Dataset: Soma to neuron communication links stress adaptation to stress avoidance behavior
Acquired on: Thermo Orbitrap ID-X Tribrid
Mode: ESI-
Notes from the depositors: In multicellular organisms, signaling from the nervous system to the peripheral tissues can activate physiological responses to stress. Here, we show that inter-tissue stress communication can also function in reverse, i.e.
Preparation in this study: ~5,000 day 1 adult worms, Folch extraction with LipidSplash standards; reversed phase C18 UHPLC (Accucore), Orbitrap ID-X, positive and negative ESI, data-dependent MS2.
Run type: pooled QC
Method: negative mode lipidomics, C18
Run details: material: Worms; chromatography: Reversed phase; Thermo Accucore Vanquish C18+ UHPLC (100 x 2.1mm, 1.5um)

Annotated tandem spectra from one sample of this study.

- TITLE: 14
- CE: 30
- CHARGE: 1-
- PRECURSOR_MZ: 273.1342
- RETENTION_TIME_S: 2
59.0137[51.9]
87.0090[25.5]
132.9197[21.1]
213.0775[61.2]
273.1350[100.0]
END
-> The ion is C13H21O6-. Estimated probability 0.94.
Assigned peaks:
- 273.1350: C13H21O6- precursor
- 213.0775: C10H13O5- (C3H8O lost)
- 87.0090: C3H3O3-
- 59.0137: C2H3O2-

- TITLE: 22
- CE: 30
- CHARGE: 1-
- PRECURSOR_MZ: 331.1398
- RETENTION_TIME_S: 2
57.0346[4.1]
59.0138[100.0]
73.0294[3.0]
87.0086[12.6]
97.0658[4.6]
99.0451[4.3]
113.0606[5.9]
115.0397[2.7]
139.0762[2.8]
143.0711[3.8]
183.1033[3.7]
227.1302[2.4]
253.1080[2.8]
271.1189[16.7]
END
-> The ion is C15H23O8-. Estimated probability 1.00.
Assigned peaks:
- 271.1189: C13H19O6- (C2H4O2 lost)
- 113.0606: C6H9O2-
- 99.0451: C5H7O2-
- 97.0658: C6H9O-
- 87.0086: C3H3O3-
- 59.0138: C2H3O2-
- 57.0346: C3H5O-

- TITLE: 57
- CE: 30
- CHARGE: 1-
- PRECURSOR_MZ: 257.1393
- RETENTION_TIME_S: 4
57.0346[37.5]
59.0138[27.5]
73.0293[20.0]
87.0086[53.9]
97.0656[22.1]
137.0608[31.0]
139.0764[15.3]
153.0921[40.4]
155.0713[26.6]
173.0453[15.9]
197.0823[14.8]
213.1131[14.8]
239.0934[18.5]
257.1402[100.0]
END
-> The ion is C13H21O5-. Estimated probability 0.94.
Assigned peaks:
- 257.1402: C13H21O5- precursor
- 213.1131: C11H17O4- (C2H4O lost)
- 197.0823: C10H13O4- (C3H8O lost)
- 173.0453: C7H9O5- (C6H12 lost)
- 155.0713: C8H11O3-
- 153.0921: C9H13O2-
- 139.0764: C8H11O2-
- 137.0608: C8H9O2-
- 97.0656: C6H9O-
- 87.0086: C3H3O3-
- 73.0293: C3H5O2-
- 59.0138: C2H3O2-
- 57.0346: C3H5O-

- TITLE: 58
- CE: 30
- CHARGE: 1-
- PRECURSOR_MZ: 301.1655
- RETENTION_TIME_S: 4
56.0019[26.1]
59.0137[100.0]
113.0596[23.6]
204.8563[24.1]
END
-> The ion is C15H25O6-. Estimated probability 0.90.
Assigned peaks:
- 59.0137: C2H3O2-

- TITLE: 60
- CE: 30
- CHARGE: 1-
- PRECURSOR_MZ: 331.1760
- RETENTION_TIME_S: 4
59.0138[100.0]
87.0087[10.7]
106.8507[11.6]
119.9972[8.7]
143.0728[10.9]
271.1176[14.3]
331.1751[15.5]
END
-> The ion is C16H27O7-. Estimated probability 0.98.
Assigned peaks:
- 331.1751: C16H27O7- precursor
- 87.0087: C3H3O3-
- 59.0138: C2H3O2-

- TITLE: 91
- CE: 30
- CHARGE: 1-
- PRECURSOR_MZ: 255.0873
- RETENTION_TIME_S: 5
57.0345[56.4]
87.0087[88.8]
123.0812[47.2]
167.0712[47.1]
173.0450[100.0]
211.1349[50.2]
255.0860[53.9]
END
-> The ion is C12H15O6-. Estimated probability 0.95.
Assigned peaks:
- 255.0860: C12H15O6- precursor
- 173.0450: C7H9O5- (C5H6O lost)
- 167.0712: C9H11O3- (C3H4O3 lost)
- 123.0812: C8H11O-
- 87.0087: C3H3O3-
- 57.0345: C3H5O-

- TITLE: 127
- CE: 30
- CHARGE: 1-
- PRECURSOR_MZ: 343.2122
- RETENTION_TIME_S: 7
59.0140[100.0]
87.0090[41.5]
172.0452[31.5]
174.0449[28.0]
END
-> The ion is C18H31O6-. Estimated probability 0.94.
Assigned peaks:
- 87.0090: C3H3O3-
- 59.0140: C2H3O2-

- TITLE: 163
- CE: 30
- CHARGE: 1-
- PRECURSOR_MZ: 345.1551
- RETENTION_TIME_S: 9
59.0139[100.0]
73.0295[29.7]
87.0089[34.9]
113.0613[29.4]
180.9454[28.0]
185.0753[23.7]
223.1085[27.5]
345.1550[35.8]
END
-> The ion is C16H25O8-. Estimated probability 0.97.
Assigned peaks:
- 345.1550: C16H25O8- precursor
- 113.0613: C6H9O2-
- 87.0089: C3H3O3-
- 73.0295: C3H5O2-
- 59.0139: C2H3O2-
